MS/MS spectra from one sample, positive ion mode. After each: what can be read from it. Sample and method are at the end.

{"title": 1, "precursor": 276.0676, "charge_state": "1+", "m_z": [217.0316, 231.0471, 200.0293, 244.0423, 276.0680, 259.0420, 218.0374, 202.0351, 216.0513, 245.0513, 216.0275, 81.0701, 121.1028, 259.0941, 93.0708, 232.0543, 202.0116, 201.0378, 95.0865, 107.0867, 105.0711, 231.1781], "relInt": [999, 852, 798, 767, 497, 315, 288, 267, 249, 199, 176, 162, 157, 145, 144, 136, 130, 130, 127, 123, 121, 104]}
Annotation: Composition C14H14NO3S+; not identified further. (p = 0.90). Observed at 3.7 min.
Assigned peaks: 81.0701 C6H9+ (C8H5NO3S lost); 93.0708 C7H9+ (C7H5NO3S lost); 105.0711 C8H9+ (C6H5NO3S lost); 107.0867 C8H11+ (C6H3NO3S lost); 200.0293 C12H8OS+•; 201.0378 C12H9OS+ (C2H5NO2 lost); 217.0316 C12H9O2S+ (C2H5NO lost); 231.0471 C13H11O2S+ (CH3NO lost); 232.0543 C13H12O2S+•; 244.0423 C13H10NO2S+ (CH4O lost); 245.0513 C13H11NO2S+•; 259.0420 C14H11O3S+ (NH3 lost); 276.0680 C14H14NO3S+ (precursor)

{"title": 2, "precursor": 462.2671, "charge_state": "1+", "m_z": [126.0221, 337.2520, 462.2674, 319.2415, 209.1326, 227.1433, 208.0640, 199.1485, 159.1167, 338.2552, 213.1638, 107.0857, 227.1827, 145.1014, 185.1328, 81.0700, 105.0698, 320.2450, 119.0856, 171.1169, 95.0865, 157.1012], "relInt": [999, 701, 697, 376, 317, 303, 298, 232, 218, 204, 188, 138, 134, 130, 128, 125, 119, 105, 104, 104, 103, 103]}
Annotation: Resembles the [M+H-2H2O]+ spectrum of Taurodeoxycholic acid (CC(CCC(=O)NCCS(=O)(=O)O)C1CCC2C3CCC4CC(O)CCC4(C)C3CC(O)C12C, m/z 464.2829); the precursor differs by -H2. (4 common, 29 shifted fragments) That gives C26H40NO4S+. The scaffold is a hypothesis. Observed at 3.8 min.
Assigned peaks: 105.0698 C8H9+; 107.0857 C8H11+; 119.0856 C9H11+; 126.0221 C2H8NO3S+; 145.1014 C11H13+; 157.1012 C12H13+; 159.1167 C12H15+; 171.1169 C13H15+; 185.1328 C14H17+; 199.1485 C15H19+; 208.0640 C7H14NO4S+; 209.1326 C16H17+; 213.1638 C16H21+; 227.1433 C16H19O+; 227.1827 C14H27S+; 319.2415 C24H31+ (C2H9NO4S lost); 337.2520 C24H33O+ (C2H7NO3S lost); 462.2674 C26H40NO4S+ (precursor)

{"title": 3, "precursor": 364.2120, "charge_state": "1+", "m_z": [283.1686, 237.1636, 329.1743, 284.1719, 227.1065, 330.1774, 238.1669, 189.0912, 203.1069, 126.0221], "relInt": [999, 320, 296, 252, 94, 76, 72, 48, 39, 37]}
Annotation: Likely formula C20H26O5 ([M+NH4]+, ion C20H30NO5+). Class: Prenol lipids. (p = 0.99). Observed at 3.9 min.
Ranked candidates for C20H26O5 [M+NH4]+: 8% CC(C(=O)O)c1ccc2c(c1)C(O)CC1C(C)(C(=O)O)CCCC21C (in silico); 5% CC(CO)c1ccc2c(c1)C(=O)CC1C(C)(C(=O)O)CCC(O)C21C; 87% not listed
Assigned peaks: 189.0912 C12H13O2+ (C8H17NO3 lost); 237.1636 C18H21+ (C2H9NO5 lost); 283.1686 C19H23O2+ (CH7NO3 lost); 329.1743 C20H25O4+ (H2O + NH3 lost)

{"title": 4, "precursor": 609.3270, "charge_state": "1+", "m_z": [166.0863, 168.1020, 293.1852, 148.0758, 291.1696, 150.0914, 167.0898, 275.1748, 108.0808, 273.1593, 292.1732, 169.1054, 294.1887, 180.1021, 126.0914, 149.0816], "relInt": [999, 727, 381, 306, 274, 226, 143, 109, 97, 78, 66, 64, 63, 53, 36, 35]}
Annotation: Composition C33H45N4O7+; not identified further. Class: Tetrapyrroles and derivatives. (p = 0.96). Observed at 3.9 min.
Assigned peaks: 108.0808 C7H10N+; 148.0758 C9H10NO+; 150.0914 C9H12NO+; 166.0863 C9H12NO2+; 168.1020 C9H14NO2+; 180.1021 C10H14NO2+; 273.1593 C16H21N2O2+; 275.1748 C16H23N2O2+; 291.1696 C16H23N2O3+; 293.1852 C16H25N2O3+

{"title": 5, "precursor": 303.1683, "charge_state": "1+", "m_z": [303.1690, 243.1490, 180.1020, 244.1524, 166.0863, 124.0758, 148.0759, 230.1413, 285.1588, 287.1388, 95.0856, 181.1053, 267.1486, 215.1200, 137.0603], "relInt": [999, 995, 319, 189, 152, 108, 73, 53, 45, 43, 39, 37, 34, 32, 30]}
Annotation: Likely formula C17H22N2O3 ([M+H]+, ion C17H23N2O3+). Class: Tetrapyrroles and derivatives. (p = 0.98). Observed at 4.0 min.
Ranked candidates for C17H22N2O3 [M+H]+: 16% CCC1=C(C)C(=O)NC1=Cc1[nH]c(C)c(CCC(=O)O)c1C; 84% not listed
Assigned peaks: 124.0758 C7H10NO+ (C10H13NO2 lost); 148.0759 C9H10NO+ (C8H13NO2 lost); 166.0863 C9H12NO2+ (C8H11NO lost); 180.1020 C10H14NO2+ (C7H9NO lost); 243.1490 C15H19N2O+ (C2H4O2 lost); 285.1588 C17H21N2O2+ (H2O lost); 287.1388 C16H19N2O3+ (CH4 lost); 303.1690 C17H23N2O3+ (precursor)

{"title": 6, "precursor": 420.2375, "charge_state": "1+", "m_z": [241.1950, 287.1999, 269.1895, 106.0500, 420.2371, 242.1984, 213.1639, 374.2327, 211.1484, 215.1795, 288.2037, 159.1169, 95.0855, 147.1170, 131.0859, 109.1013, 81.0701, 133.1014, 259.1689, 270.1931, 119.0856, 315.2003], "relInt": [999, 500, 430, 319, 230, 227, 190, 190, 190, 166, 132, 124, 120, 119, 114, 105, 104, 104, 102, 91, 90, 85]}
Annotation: Likely formula C23H33NO6 ([M+H]+, ion C23H34NO6+). (p = 0.94). Observed at 4.0 min.
Assigned peaks: 81.0701 C6H9+; 95.0855 C7H11+; 106.0500 C3H8NO3+; 109.1013 C8H13+; 119.0856 C9H11+; 131.0859 C10H11+; 133.1014 C10H13+; 147.1170 C11H15+; 159.1169 C12H15+; 211.1484 C16H19+; 213.1639 C16H21+; 215.1795 C16H23+; 241.1950 C18H25+ (C5H9NO6 lost); 259.1689 C17H23O2+ (C6H11NO4 lost); 269.1895 C19H25O+ (C4H9NO5 lost); 287.1999 C19H27O2+ (C4H7NO4 lost); 374.2327 C22H32NO4+ (CH2O2 lost); 420.2371 C23H34NO6+ (precursor)

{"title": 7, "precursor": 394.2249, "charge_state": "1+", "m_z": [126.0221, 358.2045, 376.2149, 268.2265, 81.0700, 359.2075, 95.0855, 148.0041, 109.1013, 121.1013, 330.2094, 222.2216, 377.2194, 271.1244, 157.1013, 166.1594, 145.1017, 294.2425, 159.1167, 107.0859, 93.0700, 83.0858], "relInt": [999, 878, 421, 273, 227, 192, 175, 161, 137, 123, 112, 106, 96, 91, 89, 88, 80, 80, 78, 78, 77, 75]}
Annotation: Likely formula C18H35NO6S ([M+H]+, ion C18H36NO6S+). Class: Fatty Acyls. (p = 0.98). Observed at 4.2 min.
Ranked candidates for C18H35NO6S [M+H]+: 19% O=C(O)CCCCCCCCCCCCCCC(=O)NCCS(=O)(=O)O (in silico); 81% not listed
Assigned peaks: 81.0700 C6H9+; 83.0858 C6H11+; 93.0700 C7H9+; 95.0855 C7H11+; 107.0859 C8H11+; 109.1013 C8H13+; 121.1013 C9H13+; 126.0221 C2H8NO3S+; 145.1017 C11H13+; 157.1013 C12H13+; 159.1167 C12H15+; 166.1594 C11H20N+; 222.2216 C15H28N+ (C3H8O6S lost); 268.2265 C16H30NO2+ (C2H6O4S lost); 294.2425 C18H32NO2+ (H4O4S lost); 330.2094 C17H32NO3S+ (CH2O2 + H2O lost); 358.2045 C18H32NO4S+ (2 H2O lost); 376.2149 C18H34NO5S+ (H2O lost)

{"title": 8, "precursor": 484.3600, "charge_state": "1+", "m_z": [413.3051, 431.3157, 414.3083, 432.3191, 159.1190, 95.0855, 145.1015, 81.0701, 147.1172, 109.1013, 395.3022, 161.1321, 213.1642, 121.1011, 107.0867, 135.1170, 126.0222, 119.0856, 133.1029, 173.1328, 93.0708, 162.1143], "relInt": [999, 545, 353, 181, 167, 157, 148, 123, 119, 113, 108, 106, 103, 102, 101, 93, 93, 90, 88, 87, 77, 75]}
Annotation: Likely formula C27H46O6 ([M+NH4]+, ion C27H50NO6+). Class: Steroids and steroid derivatives. (p = 0.96). Observed at 4.4 min.
Ranked candidates for C27H46O6 [M+NH4]+: 13% CC(CCC(O)C(C)C(=O)O)C1CCC2C3C(O)CC4CC(O)CCC4(C)C3CC(O)C12C; 11% CC(CCCC(C)(O)C(=O)O)C1CCC2C3C(O)CC4CC(O)CCC4(C)C3CC(O)C12C; 3% CC(CCC(O)C(C)C(=O)O)C1C(O)CC2C3C(O)CC4CC(O)CCC4(C)C3CCC21C; 73% not listed
Assigned peaks: 81.0701 C6H9+; 93.0708 C7H9+; 95.0855 C7H11+; 107.0867 C8H11+; 109.1013 C8H13+; 119.0856 C9H11+; 121.1011 C9H13+; 135.1170 C10H15+; 145.1015 C11H13+; 147.1172 C11H15+; 161.1321 C12H17+; 173.1328 C13H17+; 213.1642 C16H21+; 395.3022 C23H41NO4+•; 413.3051 C27H41O3+ (H9NO3 lost); 431.3157 C27H43O4+ (2 H2O + NH3 lost)

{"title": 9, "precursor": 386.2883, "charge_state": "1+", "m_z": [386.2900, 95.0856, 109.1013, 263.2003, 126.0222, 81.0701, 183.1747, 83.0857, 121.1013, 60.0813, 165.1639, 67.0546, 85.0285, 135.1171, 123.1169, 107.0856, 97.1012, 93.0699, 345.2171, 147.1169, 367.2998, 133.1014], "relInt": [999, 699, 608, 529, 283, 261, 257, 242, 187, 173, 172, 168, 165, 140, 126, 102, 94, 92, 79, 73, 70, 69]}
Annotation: Composition C21H40NO5+; not identified further. (p = 1.00). Observed at 4.5 min.
Assigned peaks: 60.0813 C3H10N+; 67.0546 C5H7+; 81.0701 C6H9+; 83.0857 C6H11+; 85.0285 C4H5O2+; 93.0699 C7H9+; 95.0856 C7H11+; 97.1012 C7H13+; 107.0856 C8H11+; 109.1013 C8H13+; 121.1013 C9H13+; 123.1169 C9H15+; 133.1014 C10H13+; 135.1171 C10H15+; 147.1169 C11H15+; 165.1639 C12H21+; 183.1747 C12H23O+; 386.2900 C21H40NO5+ (precursor)

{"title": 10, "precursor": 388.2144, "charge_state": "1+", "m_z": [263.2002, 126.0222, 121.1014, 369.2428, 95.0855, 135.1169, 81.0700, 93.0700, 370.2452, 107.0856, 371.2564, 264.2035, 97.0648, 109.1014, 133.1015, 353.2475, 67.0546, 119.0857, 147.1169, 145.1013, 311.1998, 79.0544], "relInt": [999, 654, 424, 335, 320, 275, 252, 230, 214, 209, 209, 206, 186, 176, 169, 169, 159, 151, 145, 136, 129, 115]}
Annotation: Ion formula probably C19H34NO5S+. (p = 0.69). Observed at 4.5 min.
Assigned peaks: 67.0546 C5H7+; 79.0544 C6H7+; 81.0700 C6H9+; 93.0700 C7H9+; 95.0855 C7H11+; 97.0648 C6H9O+; 107.0856 C8H11+; 109.1014 C8H13+; 119.0857 C9H11+; 121.1014 C9H13+; 126.0222 C2H8NO3S+; 133.1015 C10H13+; 135.1169 C10H15+; 145.1013 C11H13+; 147.1169 C11H15+; 263.2002 C17H27O2+ (C2H7NO3S lost)

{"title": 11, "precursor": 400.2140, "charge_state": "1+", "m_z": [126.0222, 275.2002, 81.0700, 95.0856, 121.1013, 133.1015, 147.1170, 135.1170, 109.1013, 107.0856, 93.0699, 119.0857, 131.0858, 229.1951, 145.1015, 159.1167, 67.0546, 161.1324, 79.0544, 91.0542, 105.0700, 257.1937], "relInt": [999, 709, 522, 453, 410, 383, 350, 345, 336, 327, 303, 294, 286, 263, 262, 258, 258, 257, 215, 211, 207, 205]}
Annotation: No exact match. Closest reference: FA 18:3 amide of taurine ([M+H]+ 386.2360), shifted by +13.9793 (+O -H2). (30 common, 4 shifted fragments) Likely C20H33NO5S, observed as [M+H]+. Suggests CH2 oxidized to a carbonyl. The link is tentative. Observed at 4.5 min.
Assigned peaks: 79.0544 C6H7+; 81.0700 C6H9+; 91.0542 C7H7+; 93.0699 C7H9+; 95.0856 C7H11+; 105.0700 C8H9+; 107.0856 C8H11+; 109.1013 C8H13+; 119.0857 C9H11+; 121.1013 C9H13+; 126.0222 C2H8NO3S+; 131.0858 C10H11+; 133.1015 C10H13+; 135.1170 C10H15+; 145.1015 C11H13+; 147.1170 C11H15+; 159.1167 C12H15+; 161.1324 C12H17+; 257.1937 C15H29OS+ (C5H5NO4 lost); 275.2002 C18H27O2+ (C2H7NO3S lost)

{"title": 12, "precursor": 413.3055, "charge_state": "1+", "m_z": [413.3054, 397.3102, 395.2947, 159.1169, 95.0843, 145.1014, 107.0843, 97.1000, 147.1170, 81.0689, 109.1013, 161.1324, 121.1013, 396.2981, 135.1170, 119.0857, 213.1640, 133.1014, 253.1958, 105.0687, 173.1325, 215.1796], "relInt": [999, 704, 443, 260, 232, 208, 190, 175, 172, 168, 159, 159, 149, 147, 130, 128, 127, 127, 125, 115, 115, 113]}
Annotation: Level 3: related to the [M+H-2H2O]+ ion of Latimerol, CC(CCCC(CO)CO)C1CCC2C3C(O)CC4CC(O)CCC4(C)C3CC(O)C12C, with -H4 (-4.0313 Da). 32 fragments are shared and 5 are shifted. Ion formula C27H41O3+. The link is tentative. Observed at 4.5 min.
Assigned peaks: 105.0687 C8H9+; 109.1013 C8H13+; 119.0857 C9H11+; 121.1013 C9H13+; 133.1014 C10H13+; 135.1170 C10H15+; 145.1014 C11H13+; 147.1170 C11H15+; 159.1169 C12H15+; 161.1324 C12H17+; 173.1325 C13H17+; 213.1640 C16H21+; 215.1796 C16H23+ (C11H18O3 lost); 253.1958 C19H25+ (C8H16O3 lost); 395.2947 C27H39O2+ (H2O lost); 413.3054 C27H41O3+ (precursor)

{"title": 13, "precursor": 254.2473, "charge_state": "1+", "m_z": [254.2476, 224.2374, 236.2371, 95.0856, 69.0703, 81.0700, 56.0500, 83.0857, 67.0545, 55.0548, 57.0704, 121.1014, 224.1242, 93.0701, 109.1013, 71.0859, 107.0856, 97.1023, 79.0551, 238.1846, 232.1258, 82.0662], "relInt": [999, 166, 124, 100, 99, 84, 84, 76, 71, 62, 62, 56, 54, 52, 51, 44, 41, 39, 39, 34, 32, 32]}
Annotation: Composition C16H32NO+; not identified further. (p = 1.00). Observed at 4.6 min.
Assigned peaks: 55.0548 C4H7+ (C12H25NO lost); 56.0500 C3H6N+ (C13H26O lost); 57.0704 C4H9+ (C12H23NO lost); 67.0545 C5H7+ (C11H25NO lost); 69.0703 C5H9+ (C11H23NO lost); 71.0859 C5H11+ (C11H21NO lost); 79.0551 C6H7+ (C10H25NO lost); 81.0700 C6H9+ (C10H23NO lost); 82.0662 C5H8N+ (C11H24O lost); 83.0857 C6H11+ (C10H21NO lost); 93.0701 C7H9+ (C9H23NO lost); 95.0856 C7H11+ (C9H21NO lost); 97.1023 C7H13+ (C9H19NO lost); 107.0856 C8H11+ (C8H21NO lost); 109.1013 C8H13+ (C8H19NO lost); 121.1014 C9H13+ (C7H19NO lost); 224.2374 C15H30N+ (CH2O lost); 236.2371 C16H30N+ (H2O lost); 254.2476 C16H32NO+ (precursor)

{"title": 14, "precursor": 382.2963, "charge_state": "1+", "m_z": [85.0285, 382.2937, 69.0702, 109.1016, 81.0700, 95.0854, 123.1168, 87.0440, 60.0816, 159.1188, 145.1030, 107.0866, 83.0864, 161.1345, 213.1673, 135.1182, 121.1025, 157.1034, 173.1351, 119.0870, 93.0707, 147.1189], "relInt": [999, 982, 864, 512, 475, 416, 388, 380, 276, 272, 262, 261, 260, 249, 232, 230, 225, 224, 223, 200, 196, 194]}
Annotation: Composition C22H40NO4+; not identified further. (p = 1.00). Observed at 4.7 min.
Assigned peaks: 60.0816 C3H10N+; 69.0702 C5H9+; 81.0700 C6H9+; 83.0864 C6H11+; 85.0285 C4H5O2+; 87.0440 C4H7O2+; 93.0707 C7H9+; 95.0854 C7H11+; 107.0866 C8H11+; 109.1016 C8H13+; 123.1168 C9H15+; 382.2937 C22H40NO4+ (precursor)

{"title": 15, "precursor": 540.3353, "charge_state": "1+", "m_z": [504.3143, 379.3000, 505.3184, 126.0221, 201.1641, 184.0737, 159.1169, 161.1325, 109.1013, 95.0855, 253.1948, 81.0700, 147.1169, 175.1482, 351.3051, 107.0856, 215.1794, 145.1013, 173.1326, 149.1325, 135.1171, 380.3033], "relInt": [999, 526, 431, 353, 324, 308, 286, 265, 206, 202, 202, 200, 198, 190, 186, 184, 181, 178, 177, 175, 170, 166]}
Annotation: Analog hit: trihydroxycholestanoic acid | CC(CCCC(C)C1CCC2C3C(O)CC4CC(O)CCC4(C)C3CC(O)C12C)C(=O)O | [M+H-H2O]+ | delta +107.0041 | +C2H5NO2S. 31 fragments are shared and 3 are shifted. Ion formula C29H50NO6S+. The link is tentative. Observed at 4.7 min.
Assigned peaks: 95.0855 C7H11+; 107.0856 C8H11+; 109.1013 C8H13+; 135.1171 C10H15+; 145.1013 C11H13+; 147.1169 C11H15+; 149.1325 C11H17+; 159.1169 C12H15+; 161.1325 C12H17+; 173.1326 C13H17+; 175.1482 C13H19+; 201.1641 C15H21+; 215.1794 C16H23+; 253.1948 C19H25+; 379.3000 C27H39O+ (C2H11NO5S lost); 504.3143 C29H46NO4S+ (2 H2O lost)

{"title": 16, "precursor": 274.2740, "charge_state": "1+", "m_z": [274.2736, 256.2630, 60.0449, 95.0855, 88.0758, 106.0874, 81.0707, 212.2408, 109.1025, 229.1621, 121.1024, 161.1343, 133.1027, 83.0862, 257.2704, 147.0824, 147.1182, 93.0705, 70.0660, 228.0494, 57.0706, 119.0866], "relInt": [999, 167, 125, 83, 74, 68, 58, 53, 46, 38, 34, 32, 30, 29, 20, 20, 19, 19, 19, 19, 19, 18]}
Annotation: Composition C16H36NO2+; not identified further. (p = 1.00). Observed at 4.7 min.
Ranked candidates: 30% Palmitic acid, CCCCCCCCCCCCCCCC(=O)O as [M+NH4]+; 12% Lauryldiethanolamine, CCCCCCCCCCCCN(CCO)CCO as [M+H]+; 58% not listed
Assigned peaks: 57.0706 C4H9+; 60.0449 C2H6NO+; 70.0660 C4H8N+; 81.0707 C6H9+ (C10H27NO2 lost); 83.0862 C6H11+ (C10H25NO2 lost); 88.0758 C4H10NO+ (C12H26O lost); 93.0705 C7H9+ (C9H27NO2 lost); 95.0855 C7H11+ (C9H25NO2 lost); 106.0874 C4H12NO2+ (C12H24 lost); 109.1025 C8H13+ (C8H23NO2 lost); 121.1024 C9H13+ (C7H23NO2 lost); 256.2630 C16H34NO+ (H2O lost); 274.2736 C16H36NO2+ (precursor)

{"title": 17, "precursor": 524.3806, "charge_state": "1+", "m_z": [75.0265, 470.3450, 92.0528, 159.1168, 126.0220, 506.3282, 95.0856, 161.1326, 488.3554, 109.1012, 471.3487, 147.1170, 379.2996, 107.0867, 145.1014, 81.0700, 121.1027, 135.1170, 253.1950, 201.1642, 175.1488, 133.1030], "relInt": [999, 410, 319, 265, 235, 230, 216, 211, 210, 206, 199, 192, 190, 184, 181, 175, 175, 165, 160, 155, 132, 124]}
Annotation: Likely formula C30H53NO4S ([M+H]+, ion C30H54NO4S+). (p = 0.97). Observed at 4.8 min.
Ranked candidates for C30H53NO4S [M+H]+: 22% CSCCNC(=O)C(C)CCCC(C)C1CCC2C3C(O)CC4CC(O)CCC4(C)C3CC(O)C12C (in silico); 78% not listed
Assigned peaks: 75.0265 C3H7S+; 81.0700 C6H9+; 92.0528 C3H10NS+; 95.0856 C7H11+; 107.0867 C8H11+; 109.1012 C8H13+; 126.0220 C2H8NO3S+; 135.1170 C10H15+; 145.1014 C11H13+; 147.1170 C11H15+; 159.1168 C12H15+; 161.1326 C12H17+; 175.1488 C13H19+; 201.1642 C15H21+; 253.1950 C19H25+; 379.2996 C27H39O+ (C3H15NO3S lost); 470.3450 C30H48NOS+ (3 H2O lost); 488.3554 C30H50NO2S+ (2 H2O lost)

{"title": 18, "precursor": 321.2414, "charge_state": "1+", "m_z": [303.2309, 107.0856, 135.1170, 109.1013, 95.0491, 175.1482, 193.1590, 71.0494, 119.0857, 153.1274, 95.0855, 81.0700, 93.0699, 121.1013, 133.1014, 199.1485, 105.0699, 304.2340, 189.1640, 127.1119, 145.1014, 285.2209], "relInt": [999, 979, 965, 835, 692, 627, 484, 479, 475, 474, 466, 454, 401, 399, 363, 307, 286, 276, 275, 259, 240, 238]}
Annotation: Level 3: related to the [M+H-H2O]+ ion of a known compound, CC(C=O)=CCCC(C)C1CCC(C)C12CC=C(C)C(O)C2, with +H2O2 (+34.0055 Da). (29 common, 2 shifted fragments) Ion formula C20H33O3+. The link is tentative. Observed at 4.8 min.
Assigned peaks: 71.0494 C4H7O+; 81.0700 C6H9+; 93.0699 C7H9+; 95.0855 C7H11+; 105.0699 C8H9+; 107.0856 C8H11+; 109.1013 C8H13+; 119.0857 C9H11+; 121.1013 C9H13+; 133.1014 C10H13+ (C10H20O3 lost); 135.1170 C10H15+ (C10H18O3 lost); 145.1014 C11H13+ (C9H20O3 lost); 175.1482 C13H19+ (C7H14O3 lost); 189.1640 C14H21+ (C6H12O3 lost); 303.2309 C20H31O2+ (H2O lost)

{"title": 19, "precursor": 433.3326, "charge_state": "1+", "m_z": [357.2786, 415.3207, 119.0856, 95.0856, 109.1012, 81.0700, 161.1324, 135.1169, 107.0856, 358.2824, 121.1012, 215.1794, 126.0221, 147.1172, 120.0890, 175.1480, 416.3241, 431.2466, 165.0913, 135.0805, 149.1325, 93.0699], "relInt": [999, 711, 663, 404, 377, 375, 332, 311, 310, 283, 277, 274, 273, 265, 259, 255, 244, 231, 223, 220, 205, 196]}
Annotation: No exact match. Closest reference: Methyl Deoxycholate, COC(=O)CCC(C)C1CCC2C3CCC4CC(O)CCC4(C)C3CC(O)C12C ([M+H-H2O]+ 389.3050), shifted by +44.0262 (+C2H4O). (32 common, 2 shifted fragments) That gives C27H45O4+. The scaffold is a hypothesis. Observed at 5.0 min.
Assigned peaks: 81.0700 C6H9+; 93.0699 C7H9+; 95.0856 C7H11+; 107.0856 C8H11+; 109.1012 C8H13+; 119.0856 C9H11+; 121.1012 C9H13+; 135.0805 C9H11O+; 135.1169 C10H15+; 147.1172 C11H15+; 149.1325 C11H17+; 161.1324 C12H17+; 175.1480 C13H19+; 215.1794 C16H23+; 357.2786 C24H37O2+ (C3H8O2 lost); 415.3207 C27H43O3+ (H2O lost)

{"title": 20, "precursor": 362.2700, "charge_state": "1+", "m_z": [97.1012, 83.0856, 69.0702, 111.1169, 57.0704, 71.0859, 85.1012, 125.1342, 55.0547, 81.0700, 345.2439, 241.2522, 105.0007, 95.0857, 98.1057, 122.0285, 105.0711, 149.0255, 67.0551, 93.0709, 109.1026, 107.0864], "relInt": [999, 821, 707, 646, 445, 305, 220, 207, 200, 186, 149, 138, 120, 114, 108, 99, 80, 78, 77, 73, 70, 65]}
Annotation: The ion is best explained as C22H36NO3+. Observed at 5.0 min.
Assigned peaks: 55.0547 C4H7+; 57.0704 C4H9+; 67.0551 C5H7+; 69.0702 C5H9+; 71.0859 C5H11+; 81.0700 C6H9+; 83.0856 C6H11+; 85.1012 C6H13+; 93.0709 C7H9+; 95.0857 C7H11+; 97.1012 C7H13+; 105.0711 C8H9+; 107.0864 C8H11+; 111.1169 C8H15+; 241.2522 C16H33O+ (C6H3NO2 lost); 345.2439 C22H33O3+ (NH3 lost)

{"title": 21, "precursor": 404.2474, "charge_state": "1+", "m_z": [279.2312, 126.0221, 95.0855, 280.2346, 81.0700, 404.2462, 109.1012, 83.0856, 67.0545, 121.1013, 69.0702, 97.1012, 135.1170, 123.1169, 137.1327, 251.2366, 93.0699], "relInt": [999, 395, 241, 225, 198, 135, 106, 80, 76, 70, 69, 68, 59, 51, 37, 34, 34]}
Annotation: The ion is best explained as C20H38NO5S+. Observed at 5.0 min.
Assigned peaks: 67.0545 C5H7+; 69.0702 C5H9+; 81.0700 C6H9+; 83.0856 C6H11+; 95.0855 C7H11+; 97.1012 C7H13+; 109.1012 C8H13+; 121.1013 C9H13+; 123.1169 C9H15+; 126.0221 C2H8NO3S+; 135.1170 C10H15+; 279.2312 C18H31O2+ (C2H7NO3S lost); 404.2462 C20H38NO5S+ (precursor)

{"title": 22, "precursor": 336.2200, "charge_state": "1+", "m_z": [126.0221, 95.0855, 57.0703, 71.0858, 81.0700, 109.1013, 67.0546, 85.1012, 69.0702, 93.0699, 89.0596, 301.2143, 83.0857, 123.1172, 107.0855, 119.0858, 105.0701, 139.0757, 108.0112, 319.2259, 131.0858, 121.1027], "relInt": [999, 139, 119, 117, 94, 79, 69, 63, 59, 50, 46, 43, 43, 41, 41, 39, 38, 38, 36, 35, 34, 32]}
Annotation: Likely formula C16H33NO4S ([M+H]+, ion C16H34NO4S+). (p = 0.86). Observed at 5.1 min.
Ranked candidates for C16H33NO4S [M+H]+: 49% N-tetradecanoyl-taurine, CCCCCCCCCCCCCC(=O)NCCS(=O)(=O)O; 51% not listed
Assigned peaks: 57.0703 C4H9+; 67.0546 C5H7+; 69.0702 C5H9+; 71.0858 C5H11+; 81.0700 C6H9+; 83.0857 C6H11+; 85.1012 C6H13+; 93.0699 C7H9+; 95.0855 C7H11+; 107.0855 C8H11+; 109.1013 C8H13+; 123.1172 C9H15+; 126.0221 C2H8NO3S+

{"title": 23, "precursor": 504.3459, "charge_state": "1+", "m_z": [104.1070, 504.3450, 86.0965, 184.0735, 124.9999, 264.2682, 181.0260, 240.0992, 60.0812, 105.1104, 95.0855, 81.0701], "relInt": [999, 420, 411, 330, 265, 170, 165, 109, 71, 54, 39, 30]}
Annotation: Likely formula C26H50NO6P ([M+H]+, ion C26H51NO6P+). (p = 0.92). Observed at 5.2 min.
Assigned peaks: 60.0812 C3H10N+; 86.0965 C5H12N+; 104.1070 C5H14NO+; 124.9999 C2H6O4P+; 181.0260 C5H10O5P+; 184.0735 C5H15NO4P+; 240.0992 C8H19NO5P+; 264.2682 C18H34N+; 504.3450 C26H51NO6P+ (precursor)

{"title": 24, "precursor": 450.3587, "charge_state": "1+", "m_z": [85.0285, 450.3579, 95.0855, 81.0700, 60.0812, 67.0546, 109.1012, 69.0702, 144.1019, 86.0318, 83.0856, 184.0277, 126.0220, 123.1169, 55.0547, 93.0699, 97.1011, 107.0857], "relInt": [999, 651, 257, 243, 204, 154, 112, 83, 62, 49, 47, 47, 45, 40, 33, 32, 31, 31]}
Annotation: CAR 20:3, C27H47NO4, [M+H]+; acylcarnitine by its class-specific fragments. Observed at 5.2 min.
Assigned peaks: 60.0812 C3H10N+; 67.0546 C5H7+; 69.0702 C5H9+; 81.0700 C6H9+; 83.0856 C6H11+; 85.0285 C4H5O2+; 95.0855 C7H11+; 109.1012 C8H13+; 144.1019 C7H14NO2+

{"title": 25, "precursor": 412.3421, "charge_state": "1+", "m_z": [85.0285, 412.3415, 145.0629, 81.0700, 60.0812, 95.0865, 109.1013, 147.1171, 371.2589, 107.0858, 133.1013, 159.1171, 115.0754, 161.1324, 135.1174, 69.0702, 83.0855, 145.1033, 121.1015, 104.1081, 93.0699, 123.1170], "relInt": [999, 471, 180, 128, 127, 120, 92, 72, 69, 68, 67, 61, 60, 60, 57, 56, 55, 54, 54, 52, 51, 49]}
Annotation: Level 3: CAR 17:1 | C24H45NO4 | [M+H]+. Observed at 5.2 min.
Assigned peaks: 60.0812 C3H10N+; 69.0702 C5H9+; 81.0700 C6H9+; 83.0855 C6H11+; 85.0285 C4H5O2+; 93.0699 C7H9+; 95.0865 C7H11+; 104.1081 C5H14NO+; 107.0858 C8H11+; 109.1013 C8H13+; 115.0754 C6H11O2+; 121.1015 C9H13+; 123.1170 C9H15+; 133.1013 C10H13+; 135.1174 C10H15+; 147.1171 C11H15+; 159.1171 C12H15+; 161.1324 C12H17+; 412.3415 C24H46NO4+ (precursor)

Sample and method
Organism or sample type: Mus musculus
Instrument: Q Exactive
Genotype: Ldlr knockout
Medium: high-fat diet
Treatment: air (control)
Material: feces
Method: RPLC positive mode Q Exactive
Time: age 10.5 weeks
Health: healthy
Data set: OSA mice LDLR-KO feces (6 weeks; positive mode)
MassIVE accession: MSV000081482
